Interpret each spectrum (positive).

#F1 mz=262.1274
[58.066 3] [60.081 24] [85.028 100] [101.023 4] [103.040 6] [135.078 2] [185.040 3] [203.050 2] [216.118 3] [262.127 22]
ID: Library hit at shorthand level: CAR 4:1;O2 | C11H19NO6 | [M+H]+. Compound class: acylcarnitine. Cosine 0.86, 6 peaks.
Annotated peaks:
  60.081 = C3H10N+
  85.028 = C4H5O2+ (loss of C7H15NO4)
  101.023 = C4H5O3+ (loss of C7H15NO3)
  103.040 = C4H7O3+ (loss of C7H13NO3)
  262.127 = C11H20NO6+ (precursor)

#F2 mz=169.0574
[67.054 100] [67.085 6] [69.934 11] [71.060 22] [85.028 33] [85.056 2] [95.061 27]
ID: Composition C5H10N2NaO3+; not identified further. This ion alone may not settle the call. (p = 0.91).
Annotated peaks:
  67.054 = C5H7+ (loss of H3N2NaO3)
  71.060 = C3H7N2+ (loss of C2H3NaO3)
  85.028 = C4H5O2+ (loss of CH5N2NaO)
  95.061 = C5H7N2+ (loss of H3NaO3)

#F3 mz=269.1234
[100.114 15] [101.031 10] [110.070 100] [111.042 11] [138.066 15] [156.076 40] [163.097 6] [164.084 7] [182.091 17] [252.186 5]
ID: Likely formula C11H16N4O4 ([M+H]+, ion C11H17N4O4+). Likely class: Carboxylic acids and derivatives. (p = 0.94).
Annotated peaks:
  100.114 = C6H14N+ (loss of C5H3N3O4)
  110.070 = C5H8N3+ (loss of C6H9NO4)
  138.066 = C6H8N3O+ (loss of C5H9NO3)
  156.076 = C6H10N3O2+ (loss of C5H7NO2)
  182.091 = C8H12N3O2+ (loss of C3H5NO2)
Ranked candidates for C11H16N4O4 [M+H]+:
  N-Acetyl-L-carnosine, CC(=O)NCCC(=O)NC(Cc1cnc[nH]1)C(=O)O, p=0.19
  CC(=O)NC(C)C(=O)NC(Cc1cnc[nH]1)C(=O)O (in silico), p=0.05
  none of these, p=0.76

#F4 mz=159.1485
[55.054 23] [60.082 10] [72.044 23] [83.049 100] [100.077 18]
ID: Composition C8H19N2O+; not identified further. (p = 1.00).
Annotated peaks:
  55.054 = C4H7+ (loss of C4H12N2O)
  60.082 = C3H10N+ (loss of C5H9NO)
  72.044 = C3H6NO+ (loss of C5H13N)
  83.049 = C5H7O+ (loss of C3H12N2)
  100.077 = C5H10NO+ (loss of C3H9N)
Ranked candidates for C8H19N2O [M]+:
  CC(CC(N)=O)C[N+](C)(C)C (in silico), p=0.15
  (5-amino-5-oxopentyl)-trimethylazanium, C[N+](C)(C)CCCCC(N)=O, p=0.09
  (5-amino-5-oxopentan-2-yl)-trimethylazanium, CC(CCC(N)=O)[N+](C)(C)C, p=0.04
  none of these, p=0.72

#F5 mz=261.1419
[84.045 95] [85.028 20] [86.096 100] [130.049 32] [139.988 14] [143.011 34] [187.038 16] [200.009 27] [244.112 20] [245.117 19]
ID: Likely formula C11H20N2O5 ([M+H]+, ion C11H21N2O5+). Likely class: Carboxylic acids and derivatives. (p = 0.90).
Annotated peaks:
  84.045 = C4H6NO+ (loss of C7H15NO4)
  85.028 = C4H5O2+ (loss of C7H16N2O3)
  86.096 = C5H12N+ (loss of C6H9NO5)
  130.049 = C5H8NO3+ (loss of C6H13NO2)
Ranked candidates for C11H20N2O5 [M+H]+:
  gamma-Glutamylleucine, CC(C)CC(NC(=O)CCC(N)C(=O)O)C(=O)O, p=0.30
  gamma-Glu-Ile, CCC(C)C(NC(=O)CCC(N)C(=O)O)C(=O)O, p=0.27
  Glu-Leu, CC(C)CC(NC(=O)C(N)CCC(=O)O)C(=O)O, p=0.06
  2-[[(4S)-4-amino-4-carboxybutanoyl]amino]hexanoic acid, CCCCC(NC(=O)CCC(N)C(=O)O)C(=O)O, p=0.04
  Leu-Glu, CC(C)CC(N)C(=O)NC(CCC(=O)O)C(=O)O, p=0.03
  none of these, p=0.30

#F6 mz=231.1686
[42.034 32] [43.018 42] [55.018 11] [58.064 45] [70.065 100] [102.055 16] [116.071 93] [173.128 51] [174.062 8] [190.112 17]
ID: Composition C11H23N2O3+; not identified further. (p = 0.98).
Annotated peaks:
  42.034 = C2H4N+ (loss of C9H19NO3)
  43.018 = C2H3O+ (loss of C9H20N2O2)
  55.018 = C3H3O+ (loss of C8H20N2O2)
  58.064 = C3H8N+ (loss of C8H15NO3)
  70.065 = C4H8N+ (loss of C7H15NO3)
  102.055 = C4H8NO2+ (loss of C7H15NO)
  116.071 = C5H10NO2+ (loss of C6H13NO)
  173.128 = C8H17N2O2+ (loss of C3H6O)

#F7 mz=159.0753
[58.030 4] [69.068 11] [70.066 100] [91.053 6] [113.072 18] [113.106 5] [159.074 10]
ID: Likely formula C6H10N2O3 ([M+H]+, ion C6H11N2O3+). Likely class: Carboxylic acids and derivatives. (p = 0.97).
Annotated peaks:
  70.066 = C4H8N+ (loss of C2H3NO3)
  113.072 = C5H9N2O+ (loss of CH2O2)
Ranked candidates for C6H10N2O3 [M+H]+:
  6-methyl-2-oxo-1,3-diazinane-4-carboxylic acid, CC1CC(C(=O)O)NC(=O)N1, p=0.06
  2-oxo-1,3-diazepane-4-carboxylic acid, O=C1NCCCC(C(=O)O)N1, p=0.04
  none of these, p=0.90

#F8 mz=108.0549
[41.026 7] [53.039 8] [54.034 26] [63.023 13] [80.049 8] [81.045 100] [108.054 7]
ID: Likely formula C5H5N3 ([M+H]+, ion C5H6N3+). (p = 0.74).
Annotated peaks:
  53.039 = C4H5+ (loss of CHN3)
  54.034 = C3H4N+ (loss of C2H2N2)
  81.045 = C4H5N2+ (loss of HCN)
  108.054 = C5H6N3+ (precursor)

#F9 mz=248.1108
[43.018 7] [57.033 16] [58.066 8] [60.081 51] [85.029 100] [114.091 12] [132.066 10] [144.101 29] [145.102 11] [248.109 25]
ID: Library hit: Malonylcarnitine; C10H17NO6; [M+H]+; C[N+](C)(C)CC(CC(=O)[O-])OC(=O)CC(=O)O. In shorthand, CAR 3:1;O2. (Fatty Acyls). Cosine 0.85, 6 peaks.
Annotated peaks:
  57.033 = C3H5O+ (loss of C7H13NO5)
  58.066 = C3H8N+ dimethyliminium
  60.081 = C3H10N+ protonated trimethylamine
  85.029 = C4H5O2+ acylcarnitine marker
  144.101 = C7H14NO2+ from *C(CC(=O)[O-])C[N+](C)(C)C

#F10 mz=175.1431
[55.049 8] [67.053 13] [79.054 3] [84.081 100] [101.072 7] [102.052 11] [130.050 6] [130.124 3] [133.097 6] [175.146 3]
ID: Likely formula C8H18N2O2 ([M+H]+, ion C8H19N2O2+). Likely class: Carboxylic acids and derivatives. (p = 0.94).
Annotated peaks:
  67.053 = C5H7+ (loss of C3H12N2O2)
  84.081 = C5H10N+ (loss of C3H9NO2)
  101.072 = C4H9N2O+ (loss of C4H10O)
  133.097 = C5H13N2O2+ (loss of C3H6)
  175.146 = C8H19N2O2+ (precursor)
Ranked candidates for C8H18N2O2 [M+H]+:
  N6,N6-Dimethyllysine, CN(C)CCCCC(N)C(=O)O, p=0.16
  2-amino-6-(ethylamino)hexanoic acid, CCNCCCCC(N)C(=O)O, p=0.05
  ethyl (2S)-2,6-diaminohexanoate, CCOC(=O)C(N)CCCCN, p=0.05
  Ethyl lysine, CCNC(CCCCN)C(=O)O, p=0.03
  none of these, p=0.71

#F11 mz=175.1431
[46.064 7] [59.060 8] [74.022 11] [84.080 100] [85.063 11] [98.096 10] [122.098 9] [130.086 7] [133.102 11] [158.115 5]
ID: Likely formula C8H18N2O2 ([M+H]+, ion C8H19N2O2+). Likely class: Carboxylic acids and derivatives. (p = 0.92).
Annotated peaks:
  46.064 = C2H8N+ (loss of C6H11NO2)
  59.060 = C2H7N2+ (loss of C6H12O2)
  74.022 = C2H4NO2+ (loss of C6H15N)
  84.080 = C5H10N+ (loss of C3H9NO2)
  85.063 = C5H9O+ (loss of C3H10N2O)
  98.096 = C6H12N+ (loss of C2H7NO2)
  122.098 = C8H12N+ (loss of 2 H2O + NH3)
  130.086 = C6H12NO2+ (loss of C2H7N)

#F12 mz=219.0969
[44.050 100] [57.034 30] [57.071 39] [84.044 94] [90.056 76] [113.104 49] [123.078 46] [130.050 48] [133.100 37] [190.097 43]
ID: Likely formula C8H14N2O5 ([M+H]+, ion C8H15N2O5+). Likely class: Carboxylic acids and derivatives. (p = 0.92).
Annotated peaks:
  44.050 = C2H6N+ (loss of C6H9NO5)
  57.034 = C3H5O+ (loss of C5H10N2O4)
  57.071 = C4H9+ (loss of C4H6N2O5)
  84.044 = C4H6NO+ (loss of C4H9NO4)
  90.056 = C3H8NO2+ (loss of C5H7NO3)
  123.078 = C3H11N2O3+ (loss of C5H4O2)
  130.050 = C5H8NO3+ (loss of C3H7NO2)
Ranked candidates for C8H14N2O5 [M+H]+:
  CC(NC(=O)CCC(N)C(=O)O)C(=O)O, p=0.25
  Alanine glutamate, CC(N)C(=O)NC(CCC(=O)O)C(=O)O, p=0.13
  N-lactoylglutamine, CC(O)C(=O)NC(CCC(N)=O)C(=O)O, p=0.05
  none of these, p=0.57

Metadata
Source: Homo sapiens
MS platform: 6545 Q-TOF LC/MS
Project: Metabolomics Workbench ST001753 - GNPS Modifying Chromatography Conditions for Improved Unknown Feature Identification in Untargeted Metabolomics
Tags: GNPS
